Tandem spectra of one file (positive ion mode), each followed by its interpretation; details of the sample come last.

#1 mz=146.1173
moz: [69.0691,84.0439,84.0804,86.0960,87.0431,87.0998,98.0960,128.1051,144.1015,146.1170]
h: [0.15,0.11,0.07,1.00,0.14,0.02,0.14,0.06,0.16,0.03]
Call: Composition C7H16NO2+; not identified further. Eluted at 0.3 min.
Annotated peaks: 69.0691 = C5H9+; 84.0439 = C4H6NO+; 84.0804 = C5H10N+; 86.0960 = C5H12N+; 87.0431 = C4H7O2+; 98.0960 = C6H12N+; 146.1170 = C7H16NO2+ precursor

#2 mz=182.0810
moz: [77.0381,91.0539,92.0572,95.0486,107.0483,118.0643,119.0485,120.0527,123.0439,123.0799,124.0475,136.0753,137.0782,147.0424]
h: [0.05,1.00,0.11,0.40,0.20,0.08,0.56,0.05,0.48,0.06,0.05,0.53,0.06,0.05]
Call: Neutral formula C9H11NO3 ([M+H]+); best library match Tyrosine, SMILES NC(Cc1ccc(O)cc1)C(=O)O. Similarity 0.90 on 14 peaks. Eluted at 0.3 min.
Annotated peaks: 77.0381 = C6H5+ phenyl; 91.0539 = C7H7+ benzyl/tropylium; 95.0486 = C6H7O+; 107.0483 = C7H7O+ hydroxybenzyl; 118.0643 = C8H8N+; 119.0485 = C8H7O+; 136.0753 = C8H10NO+ tyrosine immonium

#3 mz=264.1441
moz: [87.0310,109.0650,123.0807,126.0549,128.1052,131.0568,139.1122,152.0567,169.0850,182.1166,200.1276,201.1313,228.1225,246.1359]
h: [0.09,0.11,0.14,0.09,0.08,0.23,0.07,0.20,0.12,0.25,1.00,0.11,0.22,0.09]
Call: Likely formula C11H21NO6 ([M+H]+, ion C11H22NO6+). Eluted at 0.4 min.
Annotated peaks: 109.0650 = C7H9O+; 126.0549 = C6H8NO2+; 139.1122 = C9H15O+; 169.0850 = C9H13O3+; 182.1166 = C10H16NO2+; 200.1276 = C10H18NO3+; 228.1225 = C11H18NO4+
Structure candidates for C11H21NO6 [M+H]+, most likely first: CC(C)CC(NCC(=O)C(O)C(O)CO)C(=O)O: 0.19; CC(C)CC(NCC1(O)OCC(O)C1O)C(=O)O (in silico): 0.16; not listed: 0.65

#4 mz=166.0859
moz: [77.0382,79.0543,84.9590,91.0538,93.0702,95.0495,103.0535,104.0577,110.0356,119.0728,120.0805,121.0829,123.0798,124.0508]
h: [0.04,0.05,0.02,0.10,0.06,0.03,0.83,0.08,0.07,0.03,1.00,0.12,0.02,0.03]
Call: Putatively Phenylalanine (C9H11NO2, [M+H]+): NC(Cc1ccccc1)C(=O)O. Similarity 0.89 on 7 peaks. Eluted at 0.5 min.
Annotated peaks: 79.0543 = C6H7+; 91.0538 = C7H7+ benzyl/tropylium; 93.0702 = C7H9+; 95.0495 = C6H7O+; 103.0535 = C8H7+; 120.0805 = C8H10N+ phenylalanine immonium

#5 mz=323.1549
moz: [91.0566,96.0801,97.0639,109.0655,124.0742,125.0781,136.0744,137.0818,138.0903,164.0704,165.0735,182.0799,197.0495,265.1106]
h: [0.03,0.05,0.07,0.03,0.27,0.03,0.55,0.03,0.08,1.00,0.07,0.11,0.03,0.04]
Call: Not annotated. Eluted at 3.7 min.

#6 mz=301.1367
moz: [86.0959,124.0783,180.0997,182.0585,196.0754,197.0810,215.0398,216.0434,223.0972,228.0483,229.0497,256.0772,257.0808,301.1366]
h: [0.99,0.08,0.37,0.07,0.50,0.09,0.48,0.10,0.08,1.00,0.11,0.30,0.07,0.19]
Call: Likely formula C17H20N2OS ([M+H]+, ion C17H21N2OS+). Eluted at 4.3 min.
Annotated peaks: 86.0959 = C5H12N+; 196.0754 = C13H10NO+; 215.0398 = C12H9NOS+•; 228.0483 = C13H10NOS+; 301.1366 = C17H21N2OS+ precursor
Structure candidates for C17H20N2OS [M+H]+, most likely first: 10-[3-(dimethylamino)propyl]phenothiazin-3-ol, CN(C)CCCN1c2ccccc2Sc2cc(O)ccc21: 0.21; 10-[3-(dimethylamino)propyl]phenothiazin-2-ol, CN(C)CCCN1c2ccccc2Sc2ccc(O)cc21: 0.06; not listed: 0.73

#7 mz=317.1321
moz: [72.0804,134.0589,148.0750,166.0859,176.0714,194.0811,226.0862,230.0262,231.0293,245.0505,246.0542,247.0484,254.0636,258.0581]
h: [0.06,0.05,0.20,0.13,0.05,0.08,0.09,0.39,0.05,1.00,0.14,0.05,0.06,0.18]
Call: Likely formula C17H20N2O2S ([M+H]+, ion C17H21N2O2S+). Likely class: Benzothiazines. Eluted at 4.3 min.
Annotated peaks: 72.0804 = C4H10N+; 134.0589 = C8H8NO+; 148.0750 = C9H10NO+; 166.0859 = C9H12NO2+; 226.0862 = C14H12NO2+; 230.0262 = C12H8NO2S+; 245.0505 = C13H11NO2S+•; 254.0636 = C15H12NOS+; 258.0581 = C14H12NO2S+
Structure candidates for C17H20N2O2S [M+H]+, most likely first: CNCCCN1c2ccc(O)cc2Sc2ccc(OC)cc21 (in silico): 0.07; CNCCCN1c2ccccc2Sc2cc(O)c(OC)cc21 (in silico): 0.05; not listed: 0.88

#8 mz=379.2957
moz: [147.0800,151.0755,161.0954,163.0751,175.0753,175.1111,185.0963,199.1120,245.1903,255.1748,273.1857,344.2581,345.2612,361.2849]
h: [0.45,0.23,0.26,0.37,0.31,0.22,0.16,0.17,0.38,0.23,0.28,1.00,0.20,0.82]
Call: Ion formula probably C22H39N2O3+. Eluted at 5.4 min.
Annotated peaks: 147.0800 = C10H11O+; 151.0755 = C9H11O2+; 161.0954 = C11H13O+; 163.0751 = C10H11O2+; 175.0753 = C11H11O2+; 175.1111 = C12H15O+; 185.0963 = C13H13O+; 199.1120 = C14H15O+; 245.1903 = C17H25O+; 344.2581 = C22H34NO2+; 361.2849 = C22H37N2O2+

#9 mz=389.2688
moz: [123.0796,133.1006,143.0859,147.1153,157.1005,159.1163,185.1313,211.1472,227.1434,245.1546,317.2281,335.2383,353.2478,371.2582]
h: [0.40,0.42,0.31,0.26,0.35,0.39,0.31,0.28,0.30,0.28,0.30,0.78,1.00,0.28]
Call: Likely formula C24H36O4 ([M+H]+, ion C24H37O4+). Likely class: Steroids and steroid derivatives. Eluted at 5.4 min.
Annotated peaks: 133.1006 = C10H13+; 143.0859 = C11H11+; 157.1005 = C12H13+; 159.1163 = C12H15+; 185.1313 = C14H17+; 211.1472 = C16H19+; 227.1434 = C16H19O+; 353.2478 = C24H33O2+; 371.2582 = C24H35O3+

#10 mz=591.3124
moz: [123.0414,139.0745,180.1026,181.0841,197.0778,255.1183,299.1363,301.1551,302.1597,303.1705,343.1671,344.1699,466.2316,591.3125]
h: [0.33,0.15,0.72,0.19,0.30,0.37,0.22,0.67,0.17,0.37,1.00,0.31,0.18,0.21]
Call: Unassigned. Eluted at 5.5 min.

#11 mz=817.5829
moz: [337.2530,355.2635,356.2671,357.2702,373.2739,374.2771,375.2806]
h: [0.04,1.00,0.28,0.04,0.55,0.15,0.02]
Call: Composition C48H81O10+; not identified further. Likely class: Steroids and steroid derivatives. Eluted at 5.7 min.
Annotated peaks: 337.2530 = C24H33O+; 355.2635 = C24H35O2+; 373.2739 = C24H37O3+
Structure candidates for C24H40O5 [2M+H]+, most likely first: cholic acid, CC(CCC(=O)O)C1CCC2C3C(O)CC4CC(O)CCC4(C)C3CC(O)C12C: 0.30; not listed: 0.70

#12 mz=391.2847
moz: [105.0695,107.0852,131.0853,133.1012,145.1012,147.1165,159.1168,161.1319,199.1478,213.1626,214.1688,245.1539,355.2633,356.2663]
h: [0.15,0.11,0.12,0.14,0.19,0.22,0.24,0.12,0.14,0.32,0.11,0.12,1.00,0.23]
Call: [M+H-H2O]+ of cholic acid (C24H40O5); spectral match. CC(CCC(=O)O)C1CCC2C3C(O)CC4CC(O)CCC4(C)C3CC(O)C12C The spectrum does not separate it from CC(CCC(=O)O)C1CCC2(O)C3C(O)CC4CC(O)CCC4(C)C3CCC12C. Eluted at 5.7 min.
Annotated peaks: 105.0695 = C8H9+; 107.0852 = C8H11+; 131.0853 = C10H11+; 133.1012 = C10H13+; 145.1012 = C11H13+; 147.1165 = C11H15+; 159.1168 = C12H15+; 161.1319 = C12H17+; 199.1478 = C15H19+; 213.1626 = C16H21+; 245.1539 = C16H21O2+; 355.2633 = C24H35O2+

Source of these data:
Source given for the study: Homo sapiens
Acquired on: maXis
This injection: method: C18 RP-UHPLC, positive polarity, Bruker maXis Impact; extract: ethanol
Study: CIAO C18-LC-MS/MS Positive Polarity
Repository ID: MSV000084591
